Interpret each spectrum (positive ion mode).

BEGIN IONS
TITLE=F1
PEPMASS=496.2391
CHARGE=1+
69.034 247 C4H5O+
73.029 335 C3H5O2+
79.055 114 C6H7+
81.071 244 C6H9+
85.029 395 C4H5O2+
93.071 405 C7H9+
95.086 142 C7H11+
97.029 371 C5H5O2+
107.086 139 C8H11+
115.040 174 C5H7O3+
121.102 999 C9H13+
123.117 277 C9H15+
127.039 131 C6H7O3+
133.050 149 C5H9O4+
139.112 116 C9H15O+
149.096 424 C10H13O+
167.107 482 C10H15O2+
299.149 245 C15H23O6+
END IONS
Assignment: Likely formula C21H34O12 ([M+NH4]+, ion C21H38NO12+). CE 27.5.

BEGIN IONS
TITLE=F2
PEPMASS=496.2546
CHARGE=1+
69.034 108 C4H5O+
78.035 94 C5H4N+
81.034 155 C5H5O+
81.071 117 C6H9+
93.071 163 C7H9+
95.086 114 C7H11+
105.070 122 C8H9+
106.029 337 C6H4NO+
107.086 252 C8H11+
119.086 168 C9H11+
121.101 143 C9H13+
124.040 999 C6H6NO2+
133.101 109 C10H13+
175.149 177 C13H19+
250.071 161 C12H12NO5+
268.082 627 C12H14NO6+
286.092 228 C12H16NO7+
478.244 197 C25H36NO8+ loss of H2O
END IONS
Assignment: Best ion formula, uncertain: C25H38NO9+. CE 27.5.

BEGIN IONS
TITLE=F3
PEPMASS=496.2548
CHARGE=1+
81.034 159 C5H5O+
81.071 113 C6H9+
95.086 151 C7H11+
106.029 407 C6H4NO+
107.086 127 C8H11+
109.029 127 C6H5O2+
119.086 330 C9H11+
124.040 995 C6H6NO2+
126.092 328 C7H12NO+
133.101 354 C10H13+
135.117 124 C10H15+
175.148 999 C13H19+
250.071 145 C12H12NO5+
268.082 509 C12H14NO6+
286.092 165 C12H16NO7+
332.085 161
333.086 120
334.090 262
END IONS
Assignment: Best ion formula, uncertain: C25H38NO9+. CE 27.5.

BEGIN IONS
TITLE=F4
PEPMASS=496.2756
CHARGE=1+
55.055 172 C4H7+
69.071 304 C5H9+
81.071 255 C6H9+
85.029 282 C4H5O2+
85.065 213 C5H9O+
95.086 343 C7H11+
99.081 192 C6H11O+
107.086 184 C8H11+
109.102 158 C8H13+
121.101 314 C9H13+
124.040 280
127.039 163 C6H7O3+
135.117 185 C10H15+
137.132 195 C10H17+
177.164 465 C13H21+
195.175 297 C13H23O+
213.185 999 C13H25O2+
461.239 566 C22H37O10+ loss of H2O + NH3
END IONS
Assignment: Composition C22H42NO11+; not identified further. CE 27.5.

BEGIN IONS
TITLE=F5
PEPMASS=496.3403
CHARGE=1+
56.050 13
57.071 28
58.066 13
60.082 171 C3H10N+
67.055 10
71.074 63
71.086 21
81.070 10
85.102 11
86.097 493 C5H12N+
95.086 11
98.985 33
104.108 999 C5H14NO+
125.000 283 C2H6O4P+
184.074 954 C5H15NO4P+
313.274 18
478.330 90 C24H49NO6P+ loss of H2O
496.340 397 C24H51NO7P+ precursor
END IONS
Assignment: Lipid: LPC 16:0 (C24H50NO7P, [M+H]+). CE 27.5.

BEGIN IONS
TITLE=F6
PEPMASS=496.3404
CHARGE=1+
60.082 58 C3H10N+
71.074 24
86.097 293 C5H12N+
98.985 29
104.108 32
125.000 206 C2H6O4P+
184.074 999 C5H15NO4P+
478.331 11
496.342 39 C24H51NO7P+ precursor
END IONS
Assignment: Fragments are those of a lysophosphatidylcholine. Mass fits LPC 16:0, C24H50NO7P, as [M+H]+. CE 27.5.

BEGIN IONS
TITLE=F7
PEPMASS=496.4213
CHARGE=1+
57.071 999 C4H9+
59.050 528 C3H7O+
71.086 980 C5H11+
83.086 42 C6H11+
85.102 923 C6H13+
89.060 213
99.117 119 C7H15+
101.097 47 C6H13O+
103.076 44 C5H11O2+
117.091 189 C6H13O2+
141.164 134 C10H21+
147.102 72 C7H15O3+
199.206 272 C13H27O+
205.144 57 C10H21O4+
223.155 42 C10H23O5+
257.248 339 C16H33O2+
283.176 39
479.393 57
END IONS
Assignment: Likely formula C26H54O7 ([M+NH4]+, ion C26H58NO7+). CE 27.5.
Possible structures for C26H54O7 [M+NH4]+ (probability): CCCCCCCCCCOCC(C)OCC(C)OCC(C)OCC(C)OCCOCCO (in silico): 21%; not listed: 79%

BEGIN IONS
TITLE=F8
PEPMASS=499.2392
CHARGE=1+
69.034 67 C4H5O+
69.071 66 C5H9+
71.050 127 C4H7O+
73.029 90 C3H5O2+
79.055 53 C6H7+
81.071 363 C6H9+
85.029 114 C4H5O2+
97.029 84 C5H5O2+
107.086 74 C8H11+
109.102 109 C8H13+
111.117 47 C8H15+
123.117 123 C9H15+
139.112 64 C9H15O+
151.112 207 C10H15O+
157.123 109 C9H17O2+
169.123 236 C10H17O2+
187.133 999 C10H19O3+
205.144 143 C10H21O4+
END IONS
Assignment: Composition C21H39O13+; not identified further. CE 27.5.

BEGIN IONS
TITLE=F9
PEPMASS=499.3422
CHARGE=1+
55.055 110 C4H7+
67.055 274 C5H7+
69.071 291 C5H9+
81.071 508 C6H9+
93.071 116 C7H9+
95.086 643 C7H11+
105.070 147 C8H9+
107.086 121 C8H11+
109.102 539 C8H13+
119.086 124 C9H11+
121.102 88 C9H13+
123.117 384 C9H15+
127.076 92 C7H11O2+
133.101 142 C10H13+
137.133 363 C10H17+
147.117 127 C11H15+
165.164 363 C12H21+
355.263 999 C24H35O2+
END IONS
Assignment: Composition C31H47O5+; not identified further. CE 27.5.

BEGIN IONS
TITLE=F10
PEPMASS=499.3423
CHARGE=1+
55.055 83 C4H7+
67.055 239 C5H7+
69.071 307 C5H9+
81.071 433 C6H9+
93.071 130 C7H9+
95.086 608 C7H11+
105.070 143 C8H9+
107.086 108 C8H11+
109.102 520 C8H13+
119.086 117 C9H11+
121.102 82 C9H13+
123.117 387 C9H15+
133.101 169 C10H13+
137.133 382 C10H17+
147.117 138 C11H15+
165.164 409 C12H21+
355.263 999 C24H35O2+
373.274 119 C24H37O3+
END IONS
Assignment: Composition C31H47O5+; not identified further. CE 27.5.

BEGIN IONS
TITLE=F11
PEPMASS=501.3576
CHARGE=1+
55.055 174 C4H7+
67.055 148 C5H7+
69.071 288 C5H9+
81.071 283 C6H9+
83.086 195 C6H11+
93.070 207 C7H9+
95.086 844 C7H11+
97.102 100 C7H13+
105.070 111 C8H9+
107.086 226 C8H11+
109.102 167 C8H13+
121.101 161 C9H13+
123.117 117 C9H15+
135.117 173 C10H15+
145.101 102 C11H13+
149.133 133 C11H17+
357.279 999 C24H37O2+
375.290 127 C24H39O3+
END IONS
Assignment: Composition C31H49O5+; not identified further. CE 27.5.

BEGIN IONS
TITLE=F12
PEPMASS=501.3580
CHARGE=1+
55.055 156 C4H7+
57.071 93 C4H9+
67.055 123 C5H7+
69.071 267 C5H9+
81.071 293 C6H9+
83.086 164 C6H11+
93.070 204 C7H9+
95.086 712 C7H11+
105.070 93 C8H9+
107.086 193 C8H11+
109.102 174 C8H13+
121.102 158 C9H13+
123.117 120 C9H15+
135.117 131 C10H15+
147.117 94 C11H15+
149.133 105 C11H17+
357.279 999 C24H37O2+
375.290 90 C24H39O3+
END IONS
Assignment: Composition C31H49O5+; not identified further. CE 27.5.

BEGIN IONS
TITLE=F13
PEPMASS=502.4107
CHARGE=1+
55.055 117 C4H7+
57.034 155 C3H5O+
57.071 285 C4H9+
67.055 928 C5H7+
69.071 82 C5H9+
71.086 221 C5H11+
81.071 194 C6H9+
83.086 135 C6H11+
85.102 105 C6H13+
91.055 40 C7H7+
95.086 161 C7H11+
109.102 791 C8H13+
119.086 39
155.107 56 C9H15O2+
173.118 213 C9H17O3+
229.144 999 C12H21O4+
313.274 926 C19H37O3+
467.374 617 C28H51O5+ loss of H2O + NH3
END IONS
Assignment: Best ion formula, uncertain: C28H56NO6+. CE 27.5.

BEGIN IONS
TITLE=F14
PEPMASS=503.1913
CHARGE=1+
69.034 155 C4H5O+
85.029 175 C4H5O2+
87.045 89 C4H7O2+
97.029 142 C5H5O2+
109.065 461 C7H9O+
115.039 131 C5H7O3+
133.050 132 C5H9O4+
135.081 141 C9H11O+
137.060 999 C8H9O2+
161.060 107 C10H9O2+
175.076 276 C11H11O2+
191.143 205 C13H19O+
209.154 113 C13H21O2+
219.081 101 C16H11O+
251.107 144 C17H15O2+
279.101 105 C18H15O3+
311.128 277 C19H19O4+
323.128 149 C20H19O4+
END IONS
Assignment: Composition C26H31O10+; not identified further. Class: 2-arylbenzofuran flavonoids. CE 27.5.

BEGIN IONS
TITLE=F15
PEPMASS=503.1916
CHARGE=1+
69.034 81
85.029 156 C4H5O2+
122.037 78
137.060 999 C8H9O2+
161.060 118 C10H9O2+
163.076 75
175.076 380 C11H11O2+
187.076 65 C12H11O2+
199.076 142 C13H11O2+
203.086 71 C16H11+
219.081 68 C16H11O+
231.081 82 C17H11O+
251.107 92 C17H15O2+
263.107 54 C18H15O2+
279.102 76 C18H15O3+
291.102 137 C19H15O3+
311.128 214 C19H19O4+
323.128 213 C20H19O4+
END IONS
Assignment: Level 2: Dehydrodiconiferyl alcohol 4-O-beta-D-glucopyranoside | C26H32O11 | [M+H-H2O]+ | COc1cc(C2Oc3c(OC)cc(C=CCO)cc3C2CO)ccc1OC1OC(CO)C(O)C(O)C1O Regioisomers cannot be ruled out by MS2. Belongs to 2-arylbenzofuran flavonoids. CE 27.5.

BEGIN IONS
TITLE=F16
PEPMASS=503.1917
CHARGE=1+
69.034 79 C4H5O+
81.071 68 C6H9+
85.029 189 C4H5O2+
122.037 77
137.060 999 C8H9O2+
161.060 118 C10H9O2+
163.075 76 C10H11O2+
175.076 390 C11H11O2+
187.076 70 C12H11O2+
199.076 161 C13H11O2+
203.086 76 C16H11+
219.081 80 C16H11O+
231.081 86 C17H11O+
251.107 71 C17H15O2+
279.102 80 C18H15O3+
291.101 128 C19H15O3+
311.128 218 C19H19O4+
323.128 237 C20H19O4+
END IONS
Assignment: Composition C26H31O10+; not identified further. CE 27.5.

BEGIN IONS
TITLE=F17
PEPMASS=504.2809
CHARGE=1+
67.055 275 C5H7+
69.071 222 C5H9+
81.071 519 C6H9+
91.055 309 C7H7+
93.071 999 C7H9+
95.086 481 C7H11+
105.070 460 C8H9+
107.086 362 C8H11+
109.102 599 C8H13+
111.081 238 C7H11O+
119.086 436 C9H11+
121.102 249 C9H13+
133.101 381 C10H13+
135.117 562 C10H15+
147.117 415 C11H15+
203.180 507 C15H23+
241.050 413 C14H9O4+
256.073 623 C15H12O4+•
END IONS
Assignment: Likely formula C24H38O10 ([M+NH4]+, ion C24H42NO10+). Class: Prenol lipids. CE 27.5.

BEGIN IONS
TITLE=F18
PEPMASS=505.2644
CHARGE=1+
69.034 86 C4H5O+
73.029 39
81.071 76 C6H9+
85.029 87 C4H5O2+
87.045 62 C4H7O2+
93.071 39
95.086 102 C7H11+
97.029 84 C5H5O2+
105.070 101 C8H9+
107.086 62 C8H11+
115.039 89 C5H7O3+
119.086 321 C9H11+
133.050 89 C5H9O4+
133.101 399 C10H13+
135.117 81 C10H15+
175.148 999 C13H19+
193.159 105 C13H21O+
211.169 97 C13H23O2+
END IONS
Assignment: Composition C24H41O11+; not identified further. CE 27.5.

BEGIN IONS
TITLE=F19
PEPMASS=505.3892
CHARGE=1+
55.055 119 C4H7+
57.071 323 C4H9+
67.055 290 C5H7+
71.086 216 C5H11+
79.055 128 C6H7+
81.034 682 C5H5O+
81.071 249 C6H9+
83.086 222 C6H11+
85.102 140 C6H13+
91.055 189 C7H7+
93.070 107 C7H9+
95.050 176 C6H7O+
95.086 249 C7H11+
105.070 112 C8H9+
109.102 154 C8H13+
119.086 105 C9H11+
193.123 440 C12H17O2+
505.391 999 C31H53O5+ precursor
END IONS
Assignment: Composition C31H53O5+; not identified further. CE 27.5.

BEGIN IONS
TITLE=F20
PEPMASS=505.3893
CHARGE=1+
55.055 90 C4H7+
57.071 310 C4H9+
67.055 230 C5H7+
69.071 88 C5H9+
71.086 251 C5H11+
79.055 111 C6H7+
81.034 728 C5H5O+
81.071 223 C6H9+
83.086 222 C6H11+
85.102 127 C6H13+
91.055 145 C7H7+
95.050 177 C6H7O+
95.086 224 C7H11+
105.070 91 C8H9+
109.102 111 C8H13+
119.086 84 C9H11+
193.123 289 C12H17O2+
505.390 999 C31H53O5+ precursor
END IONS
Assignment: Composition C31H53O5+; not identified further. CE 27.5.

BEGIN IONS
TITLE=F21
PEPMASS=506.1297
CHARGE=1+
53.039 23
69.034 78 C4H5O+
78.035 216 C5H4N+
80.050 25
81.034 154 C5H5O+
85.029 81 C4H5O2+
96.045 39
97.029 55 C5H5O2+
99.045 35
106.029 758 C6H4NO+
109.029 80 C6H5O2+
124.040 999 C6H6NO2+
127.039 65 C6H7O3+
177.055 34
250.071 169 C12H12NO5+
268.082 315 C12H14NO6+
488.119 186 C23H22NO11+ loss of H2O
506.130 514 C23H24NO12+ precursor
END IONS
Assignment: Precursor ion composition C23H24NO12+; no structure assigned. CE 27.5.

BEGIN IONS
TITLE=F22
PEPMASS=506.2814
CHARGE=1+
69.034 19
70.066 13
73.066 11
85.029 46 C4H5O2+
87.045 24
89.060 978 C4H9O2+
97.029 22
107.071 11
119.073 15
127.039 11
133.086 539 C6H13O3+
177.112 185 C8H17O4+
221.138 39
239.149 37
283.175 29
315.135 13
327.202 999 C14H31O8+
END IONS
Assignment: Likely formula C20H40O13 ([M+NH4]+, ion C20H44NO13+). Class: Organooxygen compounds. CE 27.5.
Possible structures for C20H40O13 [M+NH4]+ (probability): OCCOCCOCCOCCOCCOCCOCCOC1OC(CO)C(O)C(O)C1O (in silico): 20%; not listed: 80%

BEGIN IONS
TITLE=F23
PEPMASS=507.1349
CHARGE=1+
57.034 10
69.034 45 C4H5O+
81.034 23
85.029 56 C4H5O2+
87.008 21
87.045 13
97.029 34
100.076 15
105.019 16
109.029 25
115.039 15
127.039 999 C6H7O3+
133.050 12
145.050 13
159.029 13
231.049 10
375.092 47 C15H19O11+
END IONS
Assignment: Composition C20H27O15+; not identified further. CE 27.5.

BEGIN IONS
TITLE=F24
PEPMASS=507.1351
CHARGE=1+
53.039 18 C4H5+
68.998 14 C3HO2+
69.034 22 C4H5O+
71.050 22
81.034 31 C5H5O+
85.029 32 C4H5O2+
87.008 21
97.029 27 C5H5O2+
99.045 11
109.029 52 C6H5O2+
127.039 999 C6H7O3+
133.050 27 C5H9O4+
145.050 12 C6H9O4+
155.035 18 C7H7O4+
159.029 10
183.029 73 C8H7O5+
201.039 24 C8H9O6+
345.083 21
END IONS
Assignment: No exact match. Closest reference: a known compound, Cc1occc(=O)c1OC1OC(COC2OCC(O)(CO)C2O)C(O)C(O)C1O ([M+H]+ 421.1341), shifted by +86.0004 (+C3H2O3). Likely C20H26O15, observed as [M+H]+. Treat the relationship as a lead only. CE 27.5.

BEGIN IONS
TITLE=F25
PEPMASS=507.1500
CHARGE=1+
61.029 19
69.034 57
81.034 18
85.029 117
97.029 34
127.039 21
269.044 22 C15H9O5+
272.032 26
283.061 20 C16H11O5+
287.055 56 C15H11O6+
297.040 130 C16H9O6+
312.063 35
315.050 456 C16H11O7+
330.074 107 C17H14O7+•
343.082 21
345.097 999 C18H17O7+
387.108 50
507.150 197 C24H27O12+ precursor
END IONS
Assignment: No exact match. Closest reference: Centaurein, COc1ccc(-c2oc3cc(OC4OC(CO)C(O)C(O)C4O)c(OC)c(O)c3c(=O)c2OC)cc1O ([M+H]+ 523.1446), shifted by -15.9949 (-O). Ion C24H27O12+, neutral C24H26O12. The formula is firmer than the structure. CE 27.5.

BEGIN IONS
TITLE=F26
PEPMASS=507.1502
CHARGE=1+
67.055 22
69.071 29
70.911 23
81.071 65 C6H9+
93.071 28
95.086 61 C7H11+
107.086 24
109.101 49 C8H13+
123.117 28
269.045 38
272.032 41
283.061 29
287.056 68 C15H11O6+
297.039 174 C16H9O6+
312.063 50
315.050 546 C16H11O7+
330.073 120 C17H14O7+•
345.097 999 C18H17O7+
END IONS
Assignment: Likely formula C24H26O12 ([M+H]+, ion C24H27O12+). CE 27.5.

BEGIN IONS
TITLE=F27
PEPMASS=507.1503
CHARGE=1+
61.029 19
69.034 62 C4H5O+
81.034 20
85.029 118 C4H5O2+
97.029 33
127.039 22
269.045 22
272.031 26
283.060 20
287.055 50 C15H11O6+
297.039 121 C16H9O6+
312.063 31
315.050 431 C16H11O7+
330.074 101 C17H14O7+•
343.082 20
345.097 999 C18H17O7+
387.107 48 C20H19O8+
507.150 225 C24H27O12+ precursor
END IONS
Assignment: Likely formula C24H26O12 ([M+H]+, ion C24H27O12+). CE 27.5.

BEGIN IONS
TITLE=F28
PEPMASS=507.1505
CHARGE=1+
61.029 20
69.034 63
81.034 19
85.029 118
97.029 32
127.039 24
269.045 24 C15H9O5+
272.032 30
283.060 23 C16H11O5+
287.055 57 C15H11O6+
297.039 132 C16H9O6+
312.063 37
315.050 466 C16H11O7+
330.073 105 C17H14O7+•
343.082 19
345.097 999 C18H17O7+
387.108 49
507.150 202 C24H27O12+ precursor
END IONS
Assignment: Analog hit: Centaurein | COc1ccc(-c2oc3cc(OC4OC(CO)C(O)C(O)C4O)c(OC)c(O)c3c(=O)c2OC)cc1O | [M+H]+ | delta -15.9949 | -O. Likely C24H26O12, observed as [M+H]+. The scaffold is a hypothesis. CE 27.5.

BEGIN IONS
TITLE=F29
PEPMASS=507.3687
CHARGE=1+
55.055 263 C4H7+
67.055 999 C5H7+
69.071 172 C5H9+
79.055 263 C6H7+
81.071 653 C6H9+
91.055 190 C7H7+
93.071 353 C7H9+
95.086 465 C7H11+
97.102 153 C7H13+
107.086 277 C8H11+
109.102 632 C8H13+
119.086 179 C9H11+
121.102 179 C9H13+
229.144 373 C12H21O4+
261.221 226 C18H29O+
335.258 227 C21H35O3+
489.358 486 C30H49O5+ loss of H2O
507.369 268 C30H51O6+ precursor
END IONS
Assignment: Composition C30H51O6+; not identified further. CE 27.5.
